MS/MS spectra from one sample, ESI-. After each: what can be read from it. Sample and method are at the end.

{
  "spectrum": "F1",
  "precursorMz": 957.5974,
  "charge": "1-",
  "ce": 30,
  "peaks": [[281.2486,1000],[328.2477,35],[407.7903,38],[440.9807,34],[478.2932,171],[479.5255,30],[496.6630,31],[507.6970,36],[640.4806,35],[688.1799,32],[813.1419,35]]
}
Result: The ion is C46H91N2O14P2-. Class: Glycerophospholipids. This ion alone may not settle the call. Retention 3.6 min.
Peak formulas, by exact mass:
281.2486: C18H33O2-
478.2932: C23H45NO7P-

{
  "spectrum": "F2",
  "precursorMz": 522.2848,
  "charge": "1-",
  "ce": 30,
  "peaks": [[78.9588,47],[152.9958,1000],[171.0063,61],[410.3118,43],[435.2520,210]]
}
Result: The ion is C24H45NO9P-. Class: Glycerophospholipids. Retention 3.6 min.
Peak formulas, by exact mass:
78.9588: O3P-
152.9958: C3H6O5P-
171.0063: C3H8O6P-
435.2520: C21H40O7P- loss of C3H5NO2

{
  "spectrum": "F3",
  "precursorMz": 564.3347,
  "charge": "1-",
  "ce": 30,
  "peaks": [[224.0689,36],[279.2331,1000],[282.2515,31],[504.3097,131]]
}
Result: Likely formula C26H50NO7P ([M+HCOO]-, ion C27H51NO9P-). Retention 3.6 min.
Peak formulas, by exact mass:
279.2331: C18H31O2-
504.3097: C25H47NO7P- loss of C2H4O2

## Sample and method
Organism: Helicoverpa armigera
Instrument: Thermo Fusion Tribrid Orbitrap
Study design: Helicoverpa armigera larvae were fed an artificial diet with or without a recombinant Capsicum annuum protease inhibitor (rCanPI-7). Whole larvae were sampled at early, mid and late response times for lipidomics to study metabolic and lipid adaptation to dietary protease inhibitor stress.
Time: mid response (12-24 h)
Treatment: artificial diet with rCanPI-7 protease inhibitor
Method: negative mode
Medium: artificial diet
Material: whole larvae
Dataset: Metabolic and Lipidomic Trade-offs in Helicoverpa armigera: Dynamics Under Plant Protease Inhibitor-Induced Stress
